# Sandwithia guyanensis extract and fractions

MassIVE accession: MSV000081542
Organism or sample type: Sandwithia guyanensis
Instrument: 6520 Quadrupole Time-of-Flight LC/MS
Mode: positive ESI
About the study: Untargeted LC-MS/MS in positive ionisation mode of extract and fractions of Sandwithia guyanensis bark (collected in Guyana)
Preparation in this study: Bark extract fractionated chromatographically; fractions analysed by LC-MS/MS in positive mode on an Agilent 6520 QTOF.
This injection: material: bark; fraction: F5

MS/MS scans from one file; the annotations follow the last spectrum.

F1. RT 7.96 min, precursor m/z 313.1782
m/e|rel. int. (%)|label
69.034|23|C4H5O+
93.070|32|C7H9+
95.086|23|C7H11+
105.070|39|C8H9+
119.085|23|C9H11+ (C11H14O3 lost)
133.064|31|
133.101|45|C10H13+ (C10H12O3 lost)
143.085|26|C11H11+ (C9H14O3 lost)
147.080|26|C10H11O+ (C10H14O2 lost)
161.096|41|C11H13O+ (C9H12O2 lost)
173.096|100|C12H13O+ (C8H12O2 lost)
189.091|28|C12H13O2+ (C8H12O lost)
197.133|23|C15H17+ (C5H8O3 lost)
217.086|96|C13H13O3+ (C7H12 lost)
F2. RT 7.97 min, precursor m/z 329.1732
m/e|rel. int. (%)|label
55.018|69|C3H3O+
55.055|100|C4H7+
69.033|81|C4H5O+
69.070|44|C5H9+
105.070|49|C8H9+
119.086|65|C9H11+
121.065|49|C8H9O+
157.101|53|C12H13+ (C8H12O4 lost)
178.135|70|C12H18O+•
199.112|62|C14H15O+ (C6H10O3 lost)
201.126|45|
211.112|50|C15H15O+ (C5H10O3 lost)
226.136|51|C16H18O+•
241.159|55|C17H21O+ (C3H4O3 lost)
F3. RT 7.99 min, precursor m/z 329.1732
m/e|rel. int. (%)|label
55.018|90|C3H3O+
55.054|52|C4H7+
69.033|90|C4H5O+
93.070|77|C7H9+
95.085|56|C7H11+
133.101|62|C10H13+ (C10H12O4 lost)
147.080|78|C10H11O+ (C10H14O3 lost)
163.111|55|C11H15O+ (C9H10O3 lost)
171.116|72|
178.135|100|C12H18O+•
199.111|72|
213.127|52|C15H17O+ (C5H8O3 lost)
241.159|51|C17H21O+ (C3H4O3 lost)
243.138|52|C16H19O2+ (C4H6O2 lost)
F4. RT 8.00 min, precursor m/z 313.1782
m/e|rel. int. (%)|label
55.055|25|C4H7+
79.054|22|C6H7+
91.054|27|C7H7+
105.070|67|C8H9+
119.085|33|C9H11+ (C11H14O3 lost)
133.064|19|C9H9O+ (C11H16O2 lost)
133.101|38|C10H13+ (C10H12O3 lost)
143.085|29|C11H11+ (C9H14O3 lost)
161.096|54|C11H13O+ (C9H12O2 lost)
169.101|20|C13H13+ (C7H12O3 lost)
173.096|61|C12H13O+ (C8H12O2 lost)
201.090|28|C13H13O2+ (C7H12O lost)
211.112|19|C15H15O+ (C5H10O2 lost)
217.086|100|C13H13O3+ (C7H12 lost)
F5. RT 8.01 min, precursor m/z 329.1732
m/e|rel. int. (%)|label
55.019|45|
69.070|72|C5H9+
91.054|34|C7H7+
93.070|70|C7H9+
95.086|41|C7H11+
107.086|48|C8H11+
119.085|44|C9H11+
133.100|37|
147.080|41|C10H11O+ (C10H14O3 lost)
159.081|55|C11H11O+ (C9H14O3 lost)
178.135|100|C12H18O+•
199.111|38|
201.128|45|C14H17O+ (C6H8O3 lost)
243.136|37|
F6. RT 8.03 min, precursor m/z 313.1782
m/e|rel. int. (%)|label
67.054|26|C5H7+
79.054|28|C6H7+
91.054|36|C7H7+
95.085|26|C7H11+
105.070|75|C8H9+
119.086|30|C9H11+ (C11H14O3 lost)
133.100|53|
161.096|35|C11H13O+ (C9H12O2 lost)
169.102|36|C13H13+ (C7H12O3 lost)
173.096|63|C12H13O+ (C8H12O2 lost)
183.116|26|C14H15+ (C6H10O3 lost)
189.090|44|C12H13O2+ (C8H12O lost)
201.090|30|C13H13O2+ (C7H12O lost)
217.086|100|C13H13O3+ (C7H12 lost)
F7. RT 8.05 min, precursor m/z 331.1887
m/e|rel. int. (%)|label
55.055|49|C4H7+
69.033|48|C4H5O+
69.070|56|C5H9+
93.070|71|C7H9+
95.085|77|C7H11+
105.070|48|C8H9+
107.085|97|C8H11+
121.065|49|C8H9O+
121.100|48|
133.101|55|C10H13+ (C10H14O4 lost)
161.096|56|C11H13O+ (C9H14O3 lost)
173.096|64|C12H13O+ (C8H14O3 lost)
187.113|100|C13H15O+ (C7H12O3 lost)
197.132|79|C15H17+ (C5H10O4 lost)
F8. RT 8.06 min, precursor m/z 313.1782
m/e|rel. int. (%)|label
79.053|37|C6H7+
91.054|58|C7H7+
105.070|83|C8H9+
107.085|50|C8H11+
115.054|36|C9H7+ (C11H18O3 lost)
119.085|52|C9H11+ (C11H14O3 lost)
133.100|72|
143.086|45|C11H11+ (C9H14O3 lost)
161.097|70|C11H13O+ (C9H12O2 lost)
169.102|33|
173.096|100|C12H13O+ (C8H12O2 lost)
201.090|32|
217.086|92|C13H13O3+ (C7H12 lost)
224.119|32|C16H16O+•
F9. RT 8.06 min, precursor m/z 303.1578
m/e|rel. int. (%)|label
69.070|22|C5H9+
151.075|24|C9H11O2+ (C9H12O2 lost)
157.066|17|C11H9O+ (C7H14O3 lost)
159.080|44|C11H11O+ (C7H12O3 lost)
163.075|17|C10H11O2+ (C8H12O2 lost)
187.076|25|C12H11O2+ (C6H12O2 lost)
189.090|21|C12H13O2+ (C6H10O2 lost)
201.090|38|C13H13O2+ (C5H10O2 lost)
211.111|20|C15H15O+ (C3H8O3 lost)
215.106|21|
226.135|47|C16H18O+•
227.106|26|C15H15O2+ (C3H8O2 lost)
242.130|34|C16H18O2+•
257.154|100|C17H21O2+ (CH2O2 lost)
F10. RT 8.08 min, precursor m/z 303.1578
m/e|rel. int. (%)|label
69.070|16|C5H9+
151.075|34|C9H11O2+ (C9H12O2 lost)
159.080|24|C11H11O+ (C7H12O3 lost)
163.074|17|
175.075|16|C11H11O2+ (C7H12O2 lost)
187.074|19|C12H11O2+ (C6H12O2 lost)
189.091|15|C12H13O2+ (C6H10O2 lost)
196.088|15|C14H12O+•
201.091|32|C13H13O2+ (C5H10O2 lost)
211.112|14|C15H15O+ (C3H8O3 lost)
226.135|43|C16H18O+•
227.108|16|
242.131|37|C16H18O2+•
257.154|100|C17H21O2+ (CH2O2 lost)
F11. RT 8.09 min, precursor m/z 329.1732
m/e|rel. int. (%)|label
69.070|81|C5H9+
95.086|60|C7H11+
105.070|63|C8H9+
107.086|32|C8H11+
121.100|41|
133.101|33|C10H13+ (C10H12O4 lost)
157.100|39|C12H13+ (C8H12O4 lost)
171.115|32|
173.097|31|C12H13O+ (C8H12O3 lost)
178.135|100|C12H18O+•
183.116|43|C14H15+ (C6H10O4 lost)
184.087|37|
217.086|35|C13H13O3+ (C7H12O lost)
269.153|45|C18H21O2+ (C2H4O2 lost)
F12. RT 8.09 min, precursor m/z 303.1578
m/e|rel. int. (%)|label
55.055|19|C4H7+
69.070|24|C5H9+
105.070|18|C8H9+ (C10H14O4 lost)
151.076|30|C9H11O2+ (C9H12O2 lost)
159.079|30|
163.076|22|C10H11O2+ (C8H12O2 lost)
177.090|20|
189.090|20|
201.091|37|C13H13O2+ (C5H10O2 lost)
226.136|23|C16H18O+•
227.106|33|C15H15O2+ (C3H8O2 lost)
242.130|48|C16H18O2+•
257.154|100|C17H21O2+ (CH2O2 lost)
285.149|38|C18H21O3+ (H2O lost)

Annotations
F1 (313.1782): Ion formula C20H25O3+; adduct and structure open.
F2 (329.1732): Ion formula C20H25O4+; adduct and structure open.
F3 (329.1732): Ion formula C20H25O4+; adduct and structure open.
F4 (313.1782): Ion formula C20H25O3+; adduct and structure open.
F5 (329.1732): Ion formula C20H25O4+; adduct and structure open.
F6 (313.1782): Ion formula C20H25O3+; adduct and structure open.
F7 (331.1887): C20H27O4+; most likely C20H26O4 as [M+H]+. No structure assigned.
F8 (313.1782): Ion formula C20H25O3+; adduct and structure open.
F9 (303.1578): C18H23O4+; most likely C18H22O4 as [M+H]+. No structure assigned.
F10 (303.1578): C18H23O4+; most likely C18H22O4 as [M+H]+. No structure assigned.
F11 (329.1732): Ion formula C20H25O4+; adduct and structure open.
F12 (303.1578): C18H23O4+; most likely C18H22O4 as [M+H]+. No structure assigned.
